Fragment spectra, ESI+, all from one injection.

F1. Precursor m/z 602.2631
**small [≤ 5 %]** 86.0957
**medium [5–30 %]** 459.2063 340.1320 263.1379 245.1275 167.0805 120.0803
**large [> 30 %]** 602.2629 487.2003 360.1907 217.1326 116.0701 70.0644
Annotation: C29H40N5O7S+; most likely C29H39N5O7S as [M+H]+. No structure assigned. RT 6.2 min.
Assigned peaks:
  m/z 70.0644 C4H8N+
  m/z 116.0701 C5H10NO2+
  m/z 120.0803 C8H10N+
  m/z 167.0805 C8H11N2O2+
  m/z 217.1326 C13H17N2O+
  m/z 245.1275 C14H17N2O2+
  m/z 263.1379 C14H19N2O3+
  m/z 602.2629 C29H40N5O7S+ precursor
Chance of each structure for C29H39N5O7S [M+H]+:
  CSCCC(NC(=O)C1CCC(=O)N1)C(=O)N1CCCC1C(=O)NC(Cc1ccccc1)C(=O)N1CCCC1C(=O)O (in silico) 0.21
  other 0.79

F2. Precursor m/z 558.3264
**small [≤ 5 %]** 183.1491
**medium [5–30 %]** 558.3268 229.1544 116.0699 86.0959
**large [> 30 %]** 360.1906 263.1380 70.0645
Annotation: C29H44N5O6+; most likely C29H43N5O6 as [M+H]+. No structure assigned. RT 6.2 min.
Assigned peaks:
  m/z 70.0645 C4H8N+
  m/z 86.0959 C5H12N+
  m/z 116.0699 C5H10NO2+
  m/z 183.1491 C10H19N2O+
  m/z 229.1544 C11H21N2O3+
  m/z 263.1380 C14H19N2O3+
  m/z 360.1906 C19H26N3O4+
  m/z 558.3268 C29H44N5O6+ precursor
Chance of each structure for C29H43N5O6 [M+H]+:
  CC(C)C(N)C(=O)NC(C(=O)N1CCCC1C(=O)N1CCCC1C(=O)NC(Cc1ccccc1)C(=O)O)C(C)C 0.62
  other 0.38

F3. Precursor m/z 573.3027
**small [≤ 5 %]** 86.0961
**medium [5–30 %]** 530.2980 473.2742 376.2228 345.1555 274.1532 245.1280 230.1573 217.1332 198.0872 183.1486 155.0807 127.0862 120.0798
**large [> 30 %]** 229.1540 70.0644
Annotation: C28H41N6O7+; most likely C28H40N6O7 as [M+H]+. No structure assigned. RT 6.5 min.
Assigned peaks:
  m/z 70.0644 C4H8N+
  m/z 120.0798 C8H10N+
  m/z 127.0862 C6H11N2O+
  m/z 155.0807 C7H11N2O2+
  m/z 183.1486 C10H19N2O+
  m/z 198.0872 C8H12N3O3+
  m/z 217.1332 C13H17N2O+
  m/z 229.1540 C11H21N2O3+
  m/z 245.1280 C14H17N2O2+
  m/z 274.1532 C15H20N3O2+
  m/z 345.1555 C17H21N4O4+
  m/z 530.2980 C27H40N5O6+ (HNCO lost)

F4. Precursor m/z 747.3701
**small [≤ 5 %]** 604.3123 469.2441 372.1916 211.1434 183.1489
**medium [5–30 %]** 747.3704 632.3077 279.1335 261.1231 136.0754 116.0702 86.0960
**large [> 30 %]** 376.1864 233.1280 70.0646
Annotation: C39H51N6O9+; most likely C39H50N6O9 as [M+H]+. No structure assigned. RT 6.8 min.
Assigned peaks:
  m/z 70.0646 C4H8N+
  m/z 86.0960 C5H12N+
  m/z 116.0702 C5H10NO2+
  m/z 136.0754 C8H10NO+
  m/z 233.1280 C13H17N2O2+
  m/z 632.3077 C34H42N5O7+
  m/z 747.3704 C39H51N6O9+ precursor
Chance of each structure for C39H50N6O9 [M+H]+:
  CC(C)CC(NC(=O)C(Cc1ccccc1)NC(=O)C1CCC(=O)N1)C(=O)N1CCCC1C(=O)NC(Cc1ccc(O)cc1)C(=O)N1CCCC1C(=O)O (in silico) 0.10
  other 0.90

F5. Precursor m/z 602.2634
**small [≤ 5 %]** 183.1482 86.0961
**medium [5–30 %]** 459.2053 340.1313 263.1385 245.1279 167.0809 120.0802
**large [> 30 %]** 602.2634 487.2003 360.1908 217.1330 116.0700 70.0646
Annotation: C29H40N5O7S+; most likely C29H39N5O7S as [M+H]+. No structure assigned. RT 6.2 min.
Assigned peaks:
  m/z 70.0646 C4H8N+
  m/z 116.0700 C5H10NO2+
  m/z 120.0802 C8H10N+
  m/z 167.0809 C8H11N2O2+
  m/z 217.1330 C13H17N2O+
  m/z 602.2634 C29H40N5O7S+ precursor
Chance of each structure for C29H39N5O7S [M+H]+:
  CSCCC(NC(=O)C1CCC(=O)N1)C(=O)N1CCCC1C(=O)NC(Cc1ccccc1)C(=O)N1CCCC1C(=O)O (in silico) 0.21
  other 0.79

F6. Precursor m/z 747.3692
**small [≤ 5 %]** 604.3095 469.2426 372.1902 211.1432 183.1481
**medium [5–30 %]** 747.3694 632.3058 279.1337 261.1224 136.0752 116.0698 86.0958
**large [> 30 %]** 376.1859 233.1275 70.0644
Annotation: C39H51N6O9+; most likely C39H50N6O9 as [M+H]+. No structure assigned. RT 6.7 min.
Assigned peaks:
  m/z 70.0644 C4H8N+
  m/z 86.0958 C5H12N+
  m/z 116.0698 C5H10NO2+
  m/z 136.0752 C8H10NO+
  m/z 233.1275 C13H17N2O2+
  m/z 261.1224 C14H17N2O3+
  m/z 632.3058 C34H42N5O7+
  m/z 747.3694 C39H51N6O9+ precursor
Chance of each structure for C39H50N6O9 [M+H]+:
  CC(C)CC(NC(=O)C(Cc1ccccc1)NC(=O)C1CCC(=O)N1)C(=O)N1CCCC1C(=O)NC(Cc1ccc(O)cc1)C(=O)N1CCCC1C(=O)O (in silico) 0.10
  other 0.90

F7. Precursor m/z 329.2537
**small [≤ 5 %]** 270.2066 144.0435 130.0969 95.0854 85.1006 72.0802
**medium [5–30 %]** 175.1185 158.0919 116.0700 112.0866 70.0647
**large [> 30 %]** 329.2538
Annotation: C16H33N4O3+; most likely C16H32N4O3 as [M+H]+. No structure assigned. RT 7.4 min.
Assigned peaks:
  m/z 70.0647 C4H8N+
  m/z 72.0802 C4H10N+
  m/z 85.1006 C6H13+
  m/z 95.0854 C7H11+
  m/z 112.0866 C5H10N3+
  m/z 116.0700 C5H10NO2+
  m/z 130.0969 C5H12N3O+
  m/z 144.0435 C9H6NO+
  m/z 158.0919 C6H12N3O2+
  m/z 175.1185 C6H15N4O2+
  m/z 270.2066 C15H28NO3+ (CH5N3 lost)
  m/z 329.2538 C16H33N4O3+ precursor

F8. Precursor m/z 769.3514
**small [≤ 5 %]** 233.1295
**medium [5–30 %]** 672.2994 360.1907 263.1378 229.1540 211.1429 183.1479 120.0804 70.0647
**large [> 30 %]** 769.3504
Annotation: C39H50N6NaO9+; most likely C39H50N6O9 as [M+Na]+. No structure assigned. Class: Polypeptides. Another ion of the same compound would help confirm this. RT 6.7 min.
Assigned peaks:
  m/z 70.0647 C4H8N+
  m/z 120.0804 C8H10N+
  m/z 769.3504 C39H50N6NaO9+ precursor

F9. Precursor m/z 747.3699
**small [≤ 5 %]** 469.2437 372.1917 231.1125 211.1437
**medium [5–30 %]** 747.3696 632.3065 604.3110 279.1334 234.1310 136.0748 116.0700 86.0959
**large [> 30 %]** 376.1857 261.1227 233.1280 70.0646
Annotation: C39H51N6O9+; most likely C39H50N6O9 as [M+H]+. No structure assigned. Class: Polypeptides. RT 7.0 min.
Assigned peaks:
  m/z 70.0646 C4H8N+
  m/z 86.0959 C5H12N+
  m/z 116.0700 C5H10NO2+
  m/z 136.0748 C8H10NO+
  m/z 233.1280 C13H17N2O2+
  m/z 261.1227 C14H17N2O3+
  m/z 632.3065 C34H42N5O7+
  m/z 747.3696 C39H51N6O9+ precursor
Chance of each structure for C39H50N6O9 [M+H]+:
  CC(C)CC(NC(=O)C(Cc1ccccc1)NC(=O)C1CCC(=O)N1)C(=O)N1CCCC1C(=O)NC(Cc1ccc(O)cc1)C(=O)N1CCCC1C(=O)O (in silico) 0.16
  other 0.84

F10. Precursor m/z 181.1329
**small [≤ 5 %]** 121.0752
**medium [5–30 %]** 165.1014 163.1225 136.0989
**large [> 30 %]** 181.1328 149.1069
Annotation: C10H17N2O+; most likely C10H16N2O as [M+H]+. No structure assigned. RT 6.5 min.
Assigned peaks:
  m/z 121.0752 C7H9N2+ (C3H8O lost)
  m/z 149.1069 C9H13N2+ (CH4O lost)
  m/z 163.1225 C10H15N2+ (H2O lost)
  m/z 165.1014 C9H13N2O+ (CH4 lost)
  m/z 181.1328 C10H17N2O+ precursor

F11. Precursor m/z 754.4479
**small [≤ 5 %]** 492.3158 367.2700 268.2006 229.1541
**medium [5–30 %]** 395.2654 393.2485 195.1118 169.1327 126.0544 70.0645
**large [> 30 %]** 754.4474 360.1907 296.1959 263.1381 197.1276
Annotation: Composition C39H60N7O8+; not identified further. RT 6.3 min.
Assigned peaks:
  m/z 70.0645 C4H8N+
  m/z 126.0544 C6H8NO2+
  m/z 169.1327 C9H17N2O+
  m/z 195.1118 C10H15N2O2+
  m/z 197.1276 C10H17N2O2+
  m/z 263.1381 C14H19N2O3+
  m/z 754.4474 C39H60N7O8+ precursor

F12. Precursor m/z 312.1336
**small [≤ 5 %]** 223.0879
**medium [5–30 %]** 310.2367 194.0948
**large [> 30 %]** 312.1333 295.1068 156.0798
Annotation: Composition C17H18N3O3+; not identified further. RT 6.6 min.
Assigned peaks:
  m/z 156.0798 C11H10N+
  m/z 194.0948 C14H12N+
  m/z 223.0879 C14H11N2O+ (C3H7NO2 lost)
  m/z 295.1068 C17H15N2O3+ (NH3 lost)
  m/z 312.1333 C17H18N3O3+ precursor

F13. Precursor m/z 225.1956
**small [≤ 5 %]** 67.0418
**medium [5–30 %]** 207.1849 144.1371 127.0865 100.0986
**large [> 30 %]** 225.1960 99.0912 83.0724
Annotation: Composition C13H25N2O+; not identified further. RT 9.0 min.
Assigned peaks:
  m/z 99.0912 C5H11N2+
  m/z 127.0865 C6H11N2O+ (C7H14 lost)
  m/z 144.1371 C8H18NO+ (C5H7N lost)
  m/z 207.1849 C13H23N2+ (H2O lost)
  m/z 225.1960 C13H25N2O+ precursor
Chance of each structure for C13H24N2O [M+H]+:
  N-(cyclopentylideneamino)octanamide, CCCCCCCC(=O)NN=C1CCCC1 0.10
  CCCC(CCC)C(=O)NN=C1CCCC1 (in silico) 0.03
  other 0.87

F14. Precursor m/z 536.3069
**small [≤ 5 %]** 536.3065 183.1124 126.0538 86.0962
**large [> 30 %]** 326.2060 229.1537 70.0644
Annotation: C26H42N5O7+; most likely C26H41N5O7 as [M+H]+. No structure assigned. RT 6.4 min.
Assigned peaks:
  m/z 70.0644 C4H8N+
  m/z 126.0538 C6H8NO2+
  m/z 183.1124 C9H15N2O2+
  m/z 229.1537 C11H21N2O3+
  m/z 536.3065 C26H42N5O7+ precursor
Chance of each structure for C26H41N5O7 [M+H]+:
  CC(C)CC(NC(=O)C1CCCN1C(=O)C1CCCN1C(=O)C(NC(=O)C1CCC(=O)N1)C(C)C)C(=O)O (in silico) 0.08
  CCC(C)C(NC(=O)C1CCCN1C(=O)C1CCCN1C(=O)C(NC(=O)C1CCC(=O)N1)C(C)C)C(=O)O (in silico) 0.05
  other 0.87

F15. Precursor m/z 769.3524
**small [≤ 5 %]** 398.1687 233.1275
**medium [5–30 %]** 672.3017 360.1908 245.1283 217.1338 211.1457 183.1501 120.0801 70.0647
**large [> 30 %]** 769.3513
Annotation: C39H50N6NaO9+; most likely C39H50N6O9 as [M+Na]+. No structure assigned. Another ion of the same compound would help confirm this. RT 6.8 min.
Assigned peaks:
  m/z 70.0647 C4H8N+
  m/z 120.0801 C8H10N+
  m/z 183.1501 C10H19N2O+
  m/z 217.1338 C13H17N2O+
  m/z 769.3513 C39H50N6NaO9+ precursor

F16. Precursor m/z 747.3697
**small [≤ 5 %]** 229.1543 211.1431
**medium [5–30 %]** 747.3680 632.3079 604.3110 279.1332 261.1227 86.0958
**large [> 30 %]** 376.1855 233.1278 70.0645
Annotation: C39H51N6O9+; most likely C39H50N6O9 as [M+H]+. No structure assigned. Class: Polypeptides. RT 6.5 min.
Assigned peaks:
  m/z 70.0645 C4H8N+
  m/z 86.0958 C5H12N+
  m/z 211.1431 C11H19N2O2+
  m/z 229.1543 C11H21N2O3+
  m/z 233.1278 C13H17N2O2+
  m/z 261.1227 C14H17N2O3+
  m/z 632.3079 C34H42N5O7+
  m/z 747.3680 C39H51N6O9+ precursor
Chance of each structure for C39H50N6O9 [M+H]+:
  CC(C)CC(NC(=O)C(Cc1ccccc1)NC(=O)C1CCC(=O)N1)C(=O)N1CCCC1C(=O)NC(Cc1ccc(O)cc1)C(=O)N1CCCC1C(=O)O (in silico) 0.16
  other 0.84

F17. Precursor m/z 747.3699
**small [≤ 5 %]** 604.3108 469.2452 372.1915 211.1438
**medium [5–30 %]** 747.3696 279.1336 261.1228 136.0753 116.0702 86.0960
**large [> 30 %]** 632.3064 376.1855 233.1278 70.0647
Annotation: C39H51N6O9+; most likely C39H50N6O9 as [M+H]+. No structure assigned. Class: Polypeptides. RT 7.0 min.
Assigned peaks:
  m/z 70.0647 C4H8N+
  m/z 86.0960 C5H12N+
  m/z 116.0702 C5H10NO2+
  m/z 136.0753 C8H10NO+
  m/z 233.1278 C13H17N2O2+
  m/z 261.1228 C14H17N2O3+
  m/z 632.3064 C34H42N5O7+
  m/z 747.3696 C39H51N6O9+ precursor
Chance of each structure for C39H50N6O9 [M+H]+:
  CC(C)CC(NC(=O)C(Cc1ccccc1)NC(=O)C1CCC(=O)N1)C(=O)N1CCCC1C(=O)NC(Cc1ccc(O)cc1)C(=O)N1CCCC1C(=O)O (in silico) 0.18
  other 0.82

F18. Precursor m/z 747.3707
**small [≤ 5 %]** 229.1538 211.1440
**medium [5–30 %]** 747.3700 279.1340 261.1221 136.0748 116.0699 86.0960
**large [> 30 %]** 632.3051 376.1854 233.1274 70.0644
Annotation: C39H51N6O9+; most likely C39H50N6O9 as [M+H]+. No structure assigned. RT 6.5 min.
Assigned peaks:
  m/z 70.0644 C4H8N+
  m/z 86.0960 C5H12N+
  m/z 116.0699 C5H10NO2+
  m/z 136.0748 C8H10NO+
  m/z 211.1440 C11H19N2O2+
  m/z 233.1274 C13H17N2O2+
  m/z 261.1221 C14H17N2O3+
  m/z 632.3051 C34H42N5O7+
  m/z 747.3700 C39H51N6O9+ precursor
Chance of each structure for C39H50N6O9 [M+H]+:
  CC(C)CC(NC(=O)C(Cc1ccccc1)NC(=O)C1CCC(=O)N1)C(=O)N1CCCC1C(=O)NC(Cc1ccc(O)cc1)C(=O)N1CCCC1C(=O)O (in silico) 0.10
  other 0.90

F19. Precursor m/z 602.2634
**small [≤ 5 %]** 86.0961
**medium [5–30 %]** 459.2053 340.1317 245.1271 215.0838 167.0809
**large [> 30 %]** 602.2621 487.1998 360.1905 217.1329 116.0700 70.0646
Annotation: C29H40N5O7S+; most likely C29H39N5O7S as [M+H]+. No structure assigned. Class: Polypeptides. RT 6.2 min.
Assigned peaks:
  m/z 70.0646 C4H8N+
  m/z 116.0700 C5H10NO2+
  m/z 167.0809 C8H11N2O2+
  m/z 217.1329 C13H17N2O+
  m/z 245.1271 C14H17N2O2+
  m/z 602.2621 C29H40N5O7S+ precursor
Chance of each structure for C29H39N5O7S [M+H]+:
  CSCCC(NC(=O)C1CCC(=O)N1)C(=O)N1CCCC1C(=O)NC(Cc1ccccc1)C(=O)N1CCCC1C(=O)O (in silico) 0.21
  other 0.79

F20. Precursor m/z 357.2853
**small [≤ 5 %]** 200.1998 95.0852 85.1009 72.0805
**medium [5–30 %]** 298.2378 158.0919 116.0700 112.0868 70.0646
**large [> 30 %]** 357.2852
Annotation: C18H36N4O3, [M+H]+: Arg-C12:0 or an isomer (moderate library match). CCCCCCCCCCCC(=O)NC(CCCN=C(N)N)C(=O)O Branching and double-bond position are not determined by this spectrum. RT 9.1 min.
Assigned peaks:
  m/z 70.0646 C4H8N+
  m/z 72.0805 C4H10N+
  m/z 85.1009 C6H13+
  m/z 95.0852 C7H11+
  m/z 112.0868 C5H10N3+
  m/z 116.0700 C5H10NO2+
  m/z 158.0919 C6H12N3O2+
  m/z 200.1998 C12H26NO+
  m/z 298.2378 C17H32NO3+ (CH5N3 lost)
  m/z 357.2852 C18H37N4O3+ precursor

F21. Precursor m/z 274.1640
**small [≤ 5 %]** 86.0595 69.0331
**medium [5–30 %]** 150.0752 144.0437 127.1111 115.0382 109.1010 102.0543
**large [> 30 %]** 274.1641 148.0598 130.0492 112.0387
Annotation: C13H24NO5+; most likely C13H23NO5 as [M+H]+. No structure assigned. RT 7.1 min.
Assigned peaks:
  m/z 69.0331 C4H5O+
  m/z 102.0543 C4H8NO2+
  m/z 109.1010 C8H13+
  m/z 112.0387 C5H6NO2+
  m/z 115.0382 C5H7O3+
  m/z 127.1111 C8H15O+
  m/z 130.0492 C5H8NO3+
  m/z 144.0437 C9H6NO+
  m/z 148.0598 C5H10NO4+
  m/z 150.0752 C5H12NO4+
  m/z 274.1641 C13H24NO5+ precursor
Chance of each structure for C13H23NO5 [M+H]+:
  Glu-C8:0, CCCCCCCC(=O)NC(CCC(=O)O)C(=O)O 0.34
  other 0.66

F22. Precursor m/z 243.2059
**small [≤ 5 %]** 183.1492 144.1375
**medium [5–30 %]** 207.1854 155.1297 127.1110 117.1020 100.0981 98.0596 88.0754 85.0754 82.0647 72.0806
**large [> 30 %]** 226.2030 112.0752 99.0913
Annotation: Composition C13H27N2O2+; not identified further. Another ion of the same compound would help confirm this. RT 8.9 min.
Assigned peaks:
  m/z 72.0806 C4H10N+
  m/z 82.0647 C5H8N+
  m/z 85.0754 C4H9N2+
  m/z 88.0754 C4H10NO+
  m/z 98.0596 C5H8NO+
  m/z 99.0913 C5H11N2+
  m/z 112.0752 C6H10NO+
  m/z 117.1020 C5H13N2O+
  m/z 127.1110 C8H15O+
  m/z 183.1492 C10H19N2O+ (C3H8O lost)
  m/z 207.1854 C13H23N2+ (2 H2O lost)

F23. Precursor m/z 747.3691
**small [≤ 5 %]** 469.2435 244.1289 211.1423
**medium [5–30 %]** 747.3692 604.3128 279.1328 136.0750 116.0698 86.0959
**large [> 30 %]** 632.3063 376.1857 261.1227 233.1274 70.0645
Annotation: C39H51N6O9+; most likely C39H50N6O9 as [M+H]+. No structure assigned. Class: Polypeptides. RT 6.5 min.
Assigned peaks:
  m/z 70.0645 C4H8N+
  m/z 86.0959 C5H12N+
  m/z 116.0698 C5H10NO2+
  m/z 136.0750 C8H10NO+
  m/z 211.1423 C11H19N2O2+
  m/z 233.1274 C13H17N2O2+
  m/z 261.1227 C14H17N2O3+
  m/z 632.3063 C34H42N5O7+
  m/z 747.3692 C39H51N6O9+ precursor
Chance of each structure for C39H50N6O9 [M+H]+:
  CC(C)CC(NC(=O)C(Cc1ccccc1)NC(=O)C1CCC(=O)N1)C(=O)N1CCCC1C(=O)NC(Cc1ccc(O)cc1)C(=O)N1CCCC1C(=O)O (in silico) 0.18
  other 0.82

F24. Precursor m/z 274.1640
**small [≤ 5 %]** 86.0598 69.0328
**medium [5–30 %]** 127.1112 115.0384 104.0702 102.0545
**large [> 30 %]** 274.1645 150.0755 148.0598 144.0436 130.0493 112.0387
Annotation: C13H24NO5+; most likely C13H23NO5 as [M+H]+. No structure assigned. RT 7.0 min.
Assigned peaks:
  m/z 69.0328 C4H5O+
  m/z 86.0598 C4H8NO+
  m/z 102.0545 C4H8NO2+
  m/z 104.0702 C4H10NO2+
  m/z 112.0387 C5H6NO2+
  m/z 115.0384 C5H7O3+
  m/z 127.1112 C8H15O+
  m/z 130.0493 C5H8NO3+
  m/z 144.0436 C9H6NO+
  m/z 148.0598 C5H10NO4+
  m/z 150.0755 C5H12NO4+
  m/z 274.1645 C13H24NO5+ precursor
Chance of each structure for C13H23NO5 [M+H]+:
  Glu-C8:0, CCCCCCCC(=O)NC(CCC(=O)O)C(=O)O 0.34
  other 0.66

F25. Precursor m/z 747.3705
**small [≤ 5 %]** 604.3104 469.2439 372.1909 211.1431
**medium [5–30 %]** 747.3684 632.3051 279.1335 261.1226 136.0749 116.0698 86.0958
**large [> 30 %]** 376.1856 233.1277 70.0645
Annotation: C39H51N6O9+; most likely C39H50N6O9 as [M+H]+. No structure assigned. RT 6.8 min.
Assigned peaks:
  m/z 70.0645 C4H8N+
  m/z 86.0958 C5H12N+
  m/z 116.0698 C5H10NO2+
  m/z 136.0749 C8H10NO+
  m/z 233.1277 C13H17N2O2+
  m/z 261.1226 C14H17N2O3+
  m/z 632.3051 C34H42N5O7+
  m/z 747.3684 C39H51N6O9+ precursor
Chance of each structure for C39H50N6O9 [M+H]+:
  CC(C)CC(NC(=O)C(Cc1ccccc1)NC(=O)C1CCC(=O)N1)C(=O)N1CCCC1C(=O)NC(Cc1ccc(O)cc1)C(=O)N1CCCC1C(=O)O (in silico) 0.18
  other 0.82

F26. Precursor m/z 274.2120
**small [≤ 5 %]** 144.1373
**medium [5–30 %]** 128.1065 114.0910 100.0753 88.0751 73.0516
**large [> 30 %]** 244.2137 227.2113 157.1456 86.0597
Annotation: Neutral formula C13H27N3O3 ([M+H]+); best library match Fragin, SMILES C(NC(=O)CCCCCCC)C(C(C)C)[N+]([O-])=NO. RT 9.1 min.
Assigned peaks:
  m/z 86.0597 C4H8NO+
  m/z 88.0751 C4H10NO+
  m/z 100.0753 C5H10NO+
  m/z 114.0910 C6H12NO+
  m/z 128.1065 C7H14NO+
  m/z 144.1373 C8H18NO+

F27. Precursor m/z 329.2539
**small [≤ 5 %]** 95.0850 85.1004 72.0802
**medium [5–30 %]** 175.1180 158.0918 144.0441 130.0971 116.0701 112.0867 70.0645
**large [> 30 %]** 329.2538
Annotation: C16H33N4O3+; most likely C16H32N4O3 as [M+H]+. No structure assigned. RT 7.4 min.
Assigned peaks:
  m/z 70.0645 C4H8N+
  m/z 72.0802 C4H10N+
  m/z 85.1004 C6H13+
  m/z 95.0850 C7H11+
  m/z 112.0867 C5H10N3+
  m/z 116.0701 C5H10NO2+
  m/z 130.0971 C5H12N3O+
  m/z 144.0441 C9H6NO+
  m/z 158.0918 C6H12N3O2+
  m/z 175.1180 C6H15N4O2+
  m/z 329.2538 C16H33N4O3+ precursor

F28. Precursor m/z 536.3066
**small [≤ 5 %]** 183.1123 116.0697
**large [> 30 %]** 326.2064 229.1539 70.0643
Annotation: C26H42N5O7+; most likely C26H41N5O7 as [M+H]+. No structure assigned. RT 6.3 min.
Assigned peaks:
  m/z 70.0643 C4H8N+
  m/z 183.1123 C9H15N2O2+
  m/z 229.1539 C11H21N2O3+
Chance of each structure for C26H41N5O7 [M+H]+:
  CC(C)CC(NC(=O)C1CCCN1C(=O)C1CCCN1C(=O)C(NC(=O)C1CCC(=O)N1)C(C)C)C(=O)O (in silico) 0.08
  CCC(C)C(NC(=O)C1CCCN1C(=O)C1CCCN1C(=O)C(NC(=O)C1CCC(=O)N1)C(C)C)C(=O)O (in silico) 0.05
  other 0.87

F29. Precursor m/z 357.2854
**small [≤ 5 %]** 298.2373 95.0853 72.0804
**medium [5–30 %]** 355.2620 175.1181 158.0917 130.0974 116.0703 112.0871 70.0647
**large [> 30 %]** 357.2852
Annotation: [M+H]+ of C18H36N4O3. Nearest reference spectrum Arg-C12:0, CCCCCCCCCCCC(=O)NC(CCCN=C(N)N)C(=O)O; the fit is partial, so an isomer is as likely. Chain isomers are possible. RT 9.1 min.
Assigned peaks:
  m/z 70.0647 C4H8N+
  m/z 72.0804 C4H10N+
  m/z 95.0853 C7H11+
  m/z 112.0871 C5H10N3+
  m/z 116.0703 C5H10NO2+
  m/z 130.0974 C5H12N3O+
  m/z 158.0917 C6H12N3O2+
  m/z 175.1181 C6H15N4O2+
  m/z 298.2373 C17H32NO3+ (CH5N3 lost)
  m/z 357.2852 C18H37N4O3+ precursor

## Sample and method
Organism or sample type: Burkholderia cenocepacia
Acquired on: impact II
Preparation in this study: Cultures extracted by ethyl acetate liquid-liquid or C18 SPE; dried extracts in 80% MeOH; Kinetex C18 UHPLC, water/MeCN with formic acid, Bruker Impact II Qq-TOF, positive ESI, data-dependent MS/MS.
Sample metadata: extract: C18 solid-phase extraction; dose: 30 uM; time: 48 h; strain: K56-2; medium: LB
Dataset: Burkholderia trimethoprim SCFM2vsLB
